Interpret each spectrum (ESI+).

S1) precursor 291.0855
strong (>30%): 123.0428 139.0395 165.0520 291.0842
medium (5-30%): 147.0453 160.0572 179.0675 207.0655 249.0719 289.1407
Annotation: Ion formula C15H15O6+; adduct and structure open. Likely class: Flavonoids. Estimated probability 1.00. Retention 0.8 min.
Chance of each structure for C15H14O6 [M+H]+: 0.26 epicatechin, Oc1cc(O)c2c(c1)OC(c1ccc(O)c(O)c1)C(O)C2; 0.07 2-(2,3-dihydroxyphenyl)-3,4-dihydro-2H-chromene-3,5,7-triol, Oc1cc(O)c2c(c1)OC(c1cccc(O)c1O)C(O)C2; 0.03 Oc1cc(C2Oc3cccc(O)c3CC2O)cc(O)c1O; 0.64 something else
Peaks: 123.0428 C7H7O2+ loss of C8H8O4; 139.0395 C7H7O3+ loss of C8H8O3; 207.0655 C11H11O4+ loss of C4H4O2; 291.0842 C15H15O6+ precursor

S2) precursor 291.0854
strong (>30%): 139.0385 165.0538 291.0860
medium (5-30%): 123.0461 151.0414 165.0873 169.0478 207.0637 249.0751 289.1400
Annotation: Ion formula C15H15O6+; adduct and structure open. Likely class: Flavonoids. Estimated probability 1.00. Retention 1.6 min.
Chance of each structure for C15H14O6 [M+H]+: 0.26 epicatechin, Oc1cc(O)c2c(c1)OC(c1ccc(O)c(O)c1)C(O)C2; 0.06 O=C1C=CC(C2Oc3cc(O)cc(O)c3CC2O)CC1=O; 0.03 Oc1cc(O)c2c(c1)OC(c1cc(O)c(O)c(O)c1)CC2; 0.65 something else
Peaks: 139.0385 C7H7O3+ loss of C8H8O3; 165.0538 C9H9O3+ loss of C6H6O3; 169.0478 C8H9O4+ loss of C7H6O2; 207.0637 C11H11O4+ loss of C4H4O2; 249.0751 C13H13O5+ loss of C2H2O; 291.0860 C15H15O6+ precursor

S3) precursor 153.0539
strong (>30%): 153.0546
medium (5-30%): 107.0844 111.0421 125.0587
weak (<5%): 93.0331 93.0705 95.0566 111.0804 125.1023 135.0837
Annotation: Ion C8H9O3+, likely [M+H]+ of C8H8O3; structure open. Estimated probability 0.91. Retention 2.5 min.
Chance of each structure for C8H8O3 [M+H]+: 0.19 Vanillin, COc1cc(C=O)ccc1O; 0.07 3-Hydroxyphenylacetic acid, O=C(O)Cc1cccc(O)c1; 0.04 3,4-di(ethylidene)oxolane-2,5-dione, CC=C1C(=O)OC(=O)C1=CC; 0.70 something else
Peaks: 93.0331 C6H5O+ loss of C2H4O2; 125.0587 C7H9O2+ loss of CO; 153.0546 C8H9O3+ precursor

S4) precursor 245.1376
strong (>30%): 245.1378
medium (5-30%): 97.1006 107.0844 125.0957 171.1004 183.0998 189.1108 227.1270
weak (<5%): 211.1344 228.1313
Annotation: Ion formula C12H21O5+; adduct and structure open. Estimated probability 0.96. Retention 3.1 min.
Peaks: 97.1006 C7H13+ loss of C5H8O5; 107.0844 C8H11+ loss of C4H10O5; 125.0957 C8H13O+ loss of C4H8O4; 171.1004 C9H15O3+ loss of C3H6O2; 183.0998 C10H15O3+ loss of C2H6O2; 189.1108 C9H17O4+ loss of C3H4O; 227.1270 C12H19O4+ loss of H2O; 245.1378 C12H21O5+ precursor

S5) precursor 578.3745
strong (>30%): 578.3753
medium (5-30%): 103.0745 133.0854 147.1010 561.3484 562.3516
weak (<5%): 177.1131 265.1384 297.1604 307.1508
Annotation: Ion formula C25H56NO13+; adduct and structure open. Likely class: Organooxygen compounds. Estimated probability 0.98. Retention 3.2 min.
Peaks: 103.0745 C5H11O2+; 133.0854 C6H13O3+; 147.1010 C7H15O3+; 177.1131 C11H15NO+•; 307.1508 C17H23O5+; 561.3484 C25H53O13+ loss of NH3; 578.3753 C25H56NO13+ precursor

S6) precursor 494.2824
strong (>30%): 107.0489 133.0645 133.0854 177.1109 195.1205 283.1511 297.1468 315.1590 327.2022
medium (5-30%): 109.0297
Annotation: No confident match or formula. Retention 3.3 min.

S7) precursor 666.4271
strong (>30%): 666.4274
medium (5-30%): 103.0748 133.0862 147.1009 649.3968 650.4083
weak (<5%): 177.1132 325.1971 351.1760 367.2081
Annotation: Ion formula C29H64NO15+; adduct and structure open. Likely class: Organooxygen compounds. Estimated probability 0.91. Retention 3.4 min.
Peaks: 103.0748 C5H11O2+; 133.0862 C6H13O3+; 147.1009 C7H15O3+; 177.1132 C11H15NO+•; 649.3968 C29H61O15+ loss of NH3; 666.4274 C29H64NO15+ precursor

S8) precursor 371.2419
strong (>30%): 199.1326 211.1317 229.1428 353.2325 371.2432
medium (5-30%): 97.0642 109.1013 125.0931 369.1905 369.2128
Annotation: C20H35O6+ fits the precursor and fragments; [M+H]+ of C20H34O6. Structure not assigned. Retention 4.7 min.
Peaks: 97.0642 C6H9O+; 109.1013 C8H13+; 199.1326 C11H19O3+ loss of C9H16O3; 211.1317 C12H19O3+ loss of C8H16O3; 229.1428 C12H21O4+ loss of C8H14O2; 353.2325 C20H33O5+ loss of H2O; 371.2432 C20H35O6+ precursor

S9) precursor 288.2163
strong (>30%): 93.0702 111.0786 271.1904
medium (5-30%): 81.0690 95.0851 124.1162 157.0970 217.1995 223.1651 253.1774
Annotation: Ion formula C15H30NO4+; adduct and structure open. Estimated probability 0.97. Retention 4.7 min.
Peaks: 81.0690 C6H9+; 93.0702 C7H9+ loss of C8H21NO4; 95.0851 C7H11+ loss of C8H19NO4; 253.1774 C15H25O3+ loss of H2O + NH3; 271.1904 C15H27O4+ loss of NH3

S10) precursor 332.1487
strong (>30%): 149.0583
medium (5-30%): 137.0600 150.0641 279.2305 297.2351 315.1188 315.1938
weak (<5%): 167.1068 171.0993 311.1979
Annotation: Ion formula C18H22NO5+; adduct and structure open. Estimated probability 0.96. Retention 5.1 min.
Peaks: 137.0600 C8H9O2+ loss of C10H13NO3; 149.0583 C9H9O2+ loss of C9H13NO3; 167.1068 C10H15O2+ loss of C8H7NO3

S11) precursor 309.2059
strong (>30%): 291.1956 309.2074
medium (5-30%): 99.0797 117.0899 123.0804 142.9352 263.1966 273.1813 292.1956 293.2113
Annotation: Ion formula C18H29O4+; adduct and structure open. Estimated probability 0.99. Retention 5.4 min.
Peaks: 99.0797 C6H11O+; 117.0899 C6H13O2+ loss of C12H16O2; 123.0804 C8H11O+ loss of C10H18O3; 291.1956 C18H27O3+ loss of H2O; 309.2074 C18H29O4+ precursor

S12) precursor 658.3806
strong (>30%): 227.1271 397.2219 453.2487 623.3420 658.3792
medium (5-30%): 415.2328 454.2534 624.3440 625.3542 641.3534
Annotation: Ion C33H56NO12+, likely [M+NH4]+ of C33H52O12; structure open. Estimated probability 0.90. Retention 5.9 min.
Peaks: 227.1271 C12H19O4+; 397.2219 C21H33O7+; 415.2328 C21H35O8+; 453.2487 C24H37O8+; 623.3420 C33H51O11+ loss of H2O + NH3; 641.3534 C33H53O12+ loss of NH3; 658.3792 C33H56NO12+ precursor

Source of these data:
Species named by the depositors: Homo sapiens
MS platform: maXis
Preparation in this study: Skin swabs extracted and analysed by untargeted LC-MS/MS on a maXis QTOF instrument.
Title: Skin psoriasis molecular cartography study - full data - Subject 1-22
